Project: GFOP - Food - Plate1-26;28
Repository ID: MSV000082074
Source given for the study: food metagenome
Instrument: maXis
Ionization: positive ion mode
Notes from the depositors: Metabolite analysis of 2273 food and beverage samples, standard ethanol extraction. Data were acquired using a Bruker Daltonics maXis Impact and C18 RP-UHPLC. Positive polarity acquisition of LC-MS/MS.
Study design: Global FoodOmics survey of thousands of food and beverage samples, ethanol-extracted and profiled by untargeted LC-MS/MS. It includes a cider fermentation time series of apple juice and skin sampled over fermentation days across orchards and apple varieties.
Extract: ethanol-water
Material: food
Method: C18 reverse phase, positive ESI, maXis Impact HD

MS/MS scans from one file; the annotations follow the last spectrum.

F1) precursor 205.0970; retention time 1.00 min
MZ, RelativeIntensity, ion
115.0538, 23, C9H7+ (C2H6N2O2 lost)
118.0651, 100, C8H8N+ (piece *c1c[nH]c2ccccc12)
130.0646, 21, C9H8N+ indolylmethyl (quinolinium)
132.0808, 32, C9H10N+ (piece *Cc1c[nH]c2ccccc12)
142.0647, 28, C10H8N+ (CH5NO2 lost)
143.0722, 54, C10H9N+•
144.0799, 45, C10H10N+ (CH3NO2 lost)
146.0597, 95, C9H8NO+ (C2H5NO lost)
159.0910, 17, C10H11N2+ tryptophan immonium
170.0596, 21, C11H8NO+ (H2O + NH3 lost)
F2) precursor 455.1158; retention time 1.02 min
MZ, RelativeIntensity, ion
290.0562, 4, 
293.0630, 62, C12H14NaO7+ (C6H10O5 lost)
294.0661, 9, 
455.1162, 100, C18H24NaO12+ (precursor)
F3) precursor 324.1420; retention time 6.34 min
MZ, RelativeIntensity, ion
81.0712, 48, 
82.0725, 6, 
95.0860, 16, C7H11+
101.0241, 7, C4H5O3+
115.0398, 45, C5H7O3+
123.1160, 100, C9H15+
155.0309, 82, C5H8NaO4+ (C9H15NO2 lost)
277.1414, 48, 
278.1432, 10, 
279.1199, 11, C13H20NaO5+ (CH3NO lost)
F4) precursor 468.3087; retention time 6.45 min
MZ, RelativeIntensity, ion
86.0975, 10, 
104.1080, 20, C5H14NO+
124.9979, 8, 
184.0746, 100, 
185.0787, 5, 
285.2379, 9, 
468.3036, 18, C22H47NO7P+ (precursor)
F5) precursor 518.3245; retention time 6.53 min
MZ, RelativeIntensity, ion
86.0966, 5, C5H12N+
104.1070, 23, C5H14NO+
124.9995, 9, C2H6O4P+
184.0731, 100, C5H15NO4P+
185.0762, 5, 
500.3121, 4, C26H47NO6P+ (H2O lost)
518.3250, 16, C26H49NO7P+ (precursor)
F6) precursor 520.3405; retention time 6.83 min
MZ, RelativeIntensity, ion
86.0968, 4, C5H12N+
104.1072, 21, C5H14NO+
124.9996, 7, C2H6O4P+
184.0732, 100, C5H15NO4P+
185.0764, 6, 
258.1098, 3, 
337.2740, 4, 
502.3294, 4, C26H49NO6P+ (H2O lost)
520.3401, 19, C26H51NO7P+ (precursor)
F7) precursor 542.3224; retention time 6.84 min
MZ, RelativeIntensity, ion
86.0965, 7, C5H12N+
104.1070, 52, C5H14NO+
146.9816, 18, C2H5NaO4P+
184.0730, 42, 
337.2735, 13, C21H37O3+
473.1968, 6, 
483.2481, 100, C23H41NaO7P+ (C3H9N lost)
484.2521, 26, 
502.3296, 8, C26H49NO6P+ (HNaO lost)
542.3224, 15, 
F8) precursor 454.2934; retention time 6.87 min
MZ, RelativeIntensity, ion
85.1028, 9, 
239.2383, 5, 
257.2469, 12, C16H33O2+ (C5H12NO5P lost)
313.2724, 100, 
314.2768, 26, 
F9) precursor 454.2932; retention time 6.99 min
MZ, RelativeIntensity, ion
85.1007, 3, 
98.9854, 3, 
155.0081, 4, 
282.2782, 18, 
283.2816, 4, 
313.2741, 100, C19H37O3+ (C2H8NO4P lost)
314.2762, 20, 
F10) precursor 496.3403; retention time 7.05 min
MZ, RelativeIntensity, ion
86.0972, 5, C5H12N+
104.1073, 21, C5H14NO+
124.9999, 9, C2H6O4P+
184.0732, 100, C5H15NO4P+
185.0768, 7, 
258.1115, 3, 
313.2742, 6, C19H37O3+ (C5H14NO4P lost)
478.3297, 4, C24H49NO6P+ (H2O lost)
496.3402, 16, C24H51NO7P+ (precursor)
F11) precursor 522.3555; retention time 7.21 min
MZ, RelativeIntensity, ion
86.0965, 4, C5H12N+
104.1071, 21, C5H14NO+
124.9996, 7, C2H6O4P+
184.0732, 100, C5H15NO4P+
185.0769, 7, 
339.2897, 4, C21H39O3+ (C5H14NO4P lost)
504.3458, 4, C26H51NO6P+ (H2O lost)
522.3555, 19, C26H53NO7P+ (precursor)
F12) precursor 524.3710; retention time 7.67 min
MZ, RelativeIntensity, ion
86.0971, 5, C5H12N+
104.1072, 22, C5H14NO+
125.0001, 7, C2H6O4P+
184.0730, 100, C5H15NO4P+
185.0768, 6, 
341.3044, 5, C21H41O3+ (C5H14NO4P lost)
506.3605, 4, 
524.3707, 19, C26H55NO7P+ (precursor)
F13) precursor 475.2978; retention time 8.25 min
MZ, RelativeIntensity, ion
251.0466, 100, C12H12O4P+
252.0496, 12, 
307.1100, 96, C16H20O4P+ (C12H24 lost)
308.1130, 19, 
363.1729, 74, C20H28O4P+ (C8H16 lost)
364.1769, 19, 
419.2372, 4, 
F14) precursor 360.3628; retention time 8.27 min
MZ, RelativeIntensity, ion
91.0542, 48, C7H7+
92.0592, 5, 
119.0839, 7, 
268.3001, 100, C18H38N+ (C7H8 lost)
269.3017, 13, 
360.3628, 94, C25H46N+ (precursor)
F15) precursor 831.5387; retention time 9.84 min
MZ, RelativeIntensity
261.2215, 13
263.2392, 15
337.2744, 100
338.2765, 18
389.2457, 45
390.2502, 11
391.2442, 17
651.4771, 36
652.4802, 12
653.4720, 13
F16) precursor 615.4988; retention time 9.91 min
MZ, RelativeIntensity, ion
95.0859, 11, C7H11+
109.1013, 11, C8H13+
121.1012, 11, C9H13+
135.1162, 10, C10H15+
261.2206, 18, C18H29O+
335.2582, 36, C21H35O3+
337.2741, 40, C21H37O3+
597.4886, 24, C39H65O4+ (H2O lost)
598.4905, 10, 
615.4979, 100, C39H67O5+ (precursor)
F17) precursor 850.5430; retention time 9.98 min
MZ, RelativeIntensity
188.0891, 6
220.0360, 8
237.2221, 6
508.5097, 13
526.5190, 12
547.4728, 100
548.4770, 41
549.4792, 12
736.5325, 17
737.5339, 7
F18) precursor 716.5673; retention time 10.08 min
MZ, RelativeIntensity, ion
264.2688, 10, C18H34N+
272.2586, 11, C16H34NO2+
282.2794, 21, C18H36NO+
283.2830, 4, 
518.4933, 7, C34H64NO2+ (C6H14O7 lost)
536.5040, 100, C34H66NO3+ (C6H12O6 lost)
537.5070, 40, 
538.5096, 6, 
554.5147, 30, C34H68NO4+ (C6H10O5 lost)
555.5176, 11, 
F19) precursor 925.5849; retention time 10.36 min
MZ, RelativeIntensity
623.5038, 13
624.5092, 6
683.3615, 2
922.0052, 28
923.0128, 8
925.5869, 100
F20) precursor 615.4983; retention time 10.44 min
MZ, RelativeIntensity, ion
121.1000, 10, 
133.1016, 13, C10H13+
145.0996, 10, 
147.1166, 12, C11H15+
261.2204, 25, C18H29O+
335.2579, 34, C21H35O3+
337.2738, 26, C21H37O3+
541.4617, 10, C36H61O3+ (C3H6O2 lost)
597.4868, 27, C39H65O4+ (H2O lost)
615.4986, 100, C39H67O5+ (precursor)
F21) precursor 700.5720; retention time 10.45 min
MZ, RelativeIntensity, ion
252.2686, 10, C17H34N+
264.2688, 100, C18H34N+
265.2720, 21, 
282.2788, 15, C18H36NO+
502.4991, 6, C34H64NO+ (C6H14O7 lost)
520.5090, 15, C34H66NO2+ (C6H12O6 lost)
521.5118, 6, 
682.5611, 6, C40H76NO7+ (H2O lost)
683.5650, 4, 
F22) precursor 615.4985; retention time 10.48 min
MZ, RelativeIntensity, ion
109.1017, 12, C8H13+
121.1010, 10, C9H13+
135.1173, 13, C10H15+
147.1176, 11, C11H15+
149.1318, 10, C11H17+
261.2202, 17, 
335.2581, 28, C21H35O3+
337.2732, 33, C21H37O3+
597.4864, 20, C39H65O4+ (H2O lost)
615.4977, 100, C39H67O5+ (precursor)
F23) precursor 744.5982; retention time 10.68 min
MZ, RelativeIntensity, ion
247.2447, 6, 
264.2683, 9, C18H34N+
282.2791, 24, C18H36NO+
300.2895, 16, C18H38NO2+
546.5281, 6, 
564.5352, 100, C36H70NO3+ (C6H12O6 lost)
565.5389, 38, 
566.5414, 10, 
582.5450, 28, C36H72NO4+ (C6H10O5 lost)
583.5507, 14, 
F24) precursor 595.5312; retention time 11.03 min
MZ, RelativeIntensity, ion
239.2373, 7, C16H31O+
257.2454, 10, 
265.2547, 17, 
313.2749, 85, C19H37O3+
314.2784, 20, 
339.2896, 100, C21H39O3+
340.2937, 18, 
577.5177, 23, C37H69O4+ (H2O lost)
578.5179, 17, 
593.4383, 9, 

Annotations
F1 (205.0970): [M+H]+, C11H12N2O2, c1[nH]c2ccccc2c1CC(N)C(=O)O, Tryptophan [level 2]
F2 (455.1158): Likely formula C18H24O12 ([M+Na]+, ion C18H24NaO12+).
Possible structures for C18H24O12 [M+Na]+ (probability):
Griselinoside, COC(=O)C1=COC(OC2OC(CO)C(O)C(O)C2O)C2C(C(=O)OC)CC(=O)C12 (29%)
Asperulosidic acid, CC(=O)OCC1=CC(O)C2C(C(=O)O)=COC(OC3OC(CO)C(O)C(O)C3O)C12 (10%)
none of these (61%)
F3 (324.1420): Likely formula C14H23NO6 ([M+Na]+, ion C14H23NNaO6+). Class: Fatty Acyls.
F4 (468.3087): Level 3: LPC 14:0 | C22H46NO7P | [M+H]+.
F5 (518.3245): Fragments are those of a lysophosphatidylcholine. Mass fits LPC 18:3, C26H48NO7P, as [M+H]+.
F6 (520.3405): LPC 18:2, C26H50NO7P, [M+H]+; lysophosphatidylcholine by its class-specific fragments.
F7 (542.3224): Likely formula C26H50NO7P ([M+Na]+, ion C26H50NNaO7P+). Class: Glycerophospholipids.
F8 (454.2934): lysophosphatidylethanolamine; LPE 16:0; C21H44NO7P; [M+H]+.
F9 (454.2932): LPE 16:0, C21H44NO7P, [M+H]+; lysophosphatidylethanolamine by its class-specific fragments.
F10 (496.3403): Lipid: LPC 16:0 (C24H50NO7P, [M+H]+).
F11 (522.3555): Lipid: LPC 18:1 (C26H52NO7P, [M+H]+).
F12 (524.3710): LPC 18:0, C26H54NO7P, [M+H]+; lysophosphatidylcholine by its class-specific fragments. Branching and the place of the chain on the backbone are not determined.
F13 (475.2978): Likely formula C28H43O4P ([M+H]+, ion C28H44O4P+). Class: Organic phosphoric acids and derivatives.
Possible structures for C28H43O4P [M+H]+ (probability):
bis(2,4-ditert-butylphenyl) hydrogen phosphate, CC(C)(C)c1ccc(OP(=O)(O)Oc2ccc(C(C)(C)C)cc2C(C)(C)C)c(C(C)(C)C)c1 (30%)
bis(2,6-ditert-butylphenyl) hydrogen phosphate, CC(C)(C)c1cccc(C(C)(C)C)c1OP(=O)(O)Oc1c(C(C)(C)C)cccc1C(C)(C)C (7%)
CC(C)(C)CC(C)(C)c1ccc(OP(=O)(O)Oc2ccc(C(C)(C)CC(C)(C)C)cc2)cc1 (4%)
bis(3,5-ditert-butylphenyl) hydrogen phosphate, CC(C)(C)c1cc(OP(=O)(O)Oc2cc(C(C)(C)C)cc(C(C)(C)C)c2)cc(C(C)(C)C)c1 (3%)
none of these (56%)
F14 (360.3628): Cetalkonium, CCCCCCCCCCCCCCCC[N+](C)(C)Cc1ccccc1 or a close isomer (C25H46N, [M]+). Class: Benzene and substituted derivatives.
Possible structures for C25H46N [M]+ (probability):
Cetalkonium, CCCCCCCCCCCCCCCC[N+](C)(C)Cc1ccccc1 (97%)
none of these (3%)
F15 (831.5387): Unknown.
F16 (615.4988): Tentative composition C39H67O5+.
F17 (850.5430): Not annotated.
F18 (716.5673): Likely formula C40H77NO9 ([M+H]+, ion C40H78NO9+). Class: Sphingolipids.
F19 (925.5849): No confident match or formula.
F20 (615.4983): Tentative composition C39H67O5+.
F21 (700.5720): hexosylceramide; HexCer 18:1;O2/16:0; C40H77NO8; [M+H]+.
F22 (615.4985): Tentative composition C39H67O5+.
F23 (744.5982): Lipid HexCer 36:1;O3 (C42H81NO9, [M+H]+); chains and positions are not fixed.
F24 (595.5312): Tentative composition C37H71O5+.
